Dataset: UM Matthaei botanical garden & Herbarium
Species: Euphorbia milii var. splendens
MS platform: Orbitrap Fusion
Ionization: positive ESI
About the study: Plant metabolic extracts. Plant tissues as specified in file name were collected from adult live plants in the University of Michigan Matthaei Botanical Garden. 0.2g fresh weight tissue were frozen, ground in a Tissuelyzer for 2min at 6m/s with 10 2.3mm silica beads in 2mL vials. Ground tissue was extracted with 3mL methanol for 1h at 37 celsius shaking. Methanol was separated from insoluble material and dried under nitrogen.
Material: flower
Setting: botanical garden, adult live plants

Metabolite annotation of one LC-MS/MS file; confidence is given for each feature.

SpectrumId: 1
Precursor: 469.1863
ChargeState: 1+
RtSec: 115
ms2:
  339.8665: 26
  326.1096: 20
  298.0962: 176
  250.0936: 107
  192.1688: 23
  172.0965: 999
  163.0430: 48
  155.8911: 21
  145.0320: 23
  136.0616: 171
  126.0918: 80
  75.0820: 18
Likely formula C19H29N6O6S ([M]+, ion C19H29N6O6S+). Class: 5'-deoxyribonucleosides. Estimated probability 0.98.
Fragment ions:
  126.0918 C7H12NO+
  136.0616 C5H6N5+
  163.0430 C6H11O3S+
  172.0965 C8H14NO3+
  250.0936 C10H12N5O3+
  298.0962 C11H16N5O3S+
Chance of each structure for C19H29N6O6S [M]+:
  0.30 CCCC(=O)NC(CC[S+](C)CC1OC(n2cnc3c(N)ncnc32)C(O)C1O)C(=O)O
  0.70 none of these

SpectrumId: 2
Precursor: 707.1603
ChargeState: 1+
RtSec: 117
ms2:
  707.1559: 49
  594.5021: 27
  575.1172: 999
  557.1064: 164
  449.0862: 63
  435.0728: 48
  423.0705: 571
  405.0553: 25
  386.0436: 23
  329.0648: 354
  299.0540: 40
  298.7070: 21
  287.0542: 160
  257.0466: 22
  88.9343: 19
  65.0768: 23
Composition C35H31O16+; not identified further. Estimated probability 0.93.
Fragment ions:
  287.0542 C15H11O6+
  329.0648 C17H13O7+
  423.0705 C22H15O9+
  449.0862 C24H17O9+
  557.1064 C30H21O11+
  575.1172 C30H23O12+
  707.1559 C35H31O16+ (precursor)

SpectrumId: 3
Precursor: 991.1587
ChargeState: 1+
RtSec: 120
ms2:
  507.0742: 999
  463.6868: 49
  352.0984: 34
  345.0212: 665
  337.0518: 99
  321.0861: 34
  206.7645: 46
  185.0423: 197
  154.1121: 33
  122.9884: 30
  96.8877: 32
Composition C40H40NaO28+; not identified further. Class: Tannins. Estimated probability 0.96.
Fragment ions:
  185.0423 C6H10NaO5+
  345.0212 C14H10NaO9+
  507.0742 C20H20NaO14+

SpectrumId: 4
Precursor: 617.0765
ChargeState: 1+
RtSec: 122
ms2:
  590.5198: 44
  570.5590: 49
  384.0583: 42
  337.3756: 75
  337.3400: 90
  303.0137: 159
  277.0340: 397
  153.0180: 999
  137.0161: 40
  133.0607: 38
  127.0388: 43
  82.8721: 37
Composition C27H21O17+; not identified further. Class: Tannins. Estimated probability 0.99.
Fragment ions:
  127.0388 C6H7O3+
  153.0180 C7H5O4+
  277.0340 C13H9O7+

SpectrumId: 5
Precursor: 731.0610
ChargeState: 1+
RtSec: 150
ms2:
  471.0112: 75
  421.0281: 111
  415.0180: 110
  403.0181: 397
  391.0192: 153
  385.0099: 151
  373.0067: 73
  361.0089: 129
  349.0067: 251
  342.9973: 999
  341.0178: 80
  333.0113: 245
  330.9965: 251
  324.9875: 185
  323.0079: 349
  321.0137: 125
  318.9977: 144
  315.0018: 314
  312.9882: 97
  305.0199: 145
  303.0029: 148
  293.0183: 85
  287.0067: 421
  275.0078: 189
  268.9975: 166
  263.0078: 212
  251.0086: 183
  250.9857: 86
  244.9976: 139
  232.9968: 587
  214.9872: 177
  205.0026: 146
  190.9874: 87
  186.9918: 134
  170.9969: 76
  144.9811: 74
No confident match or formula.
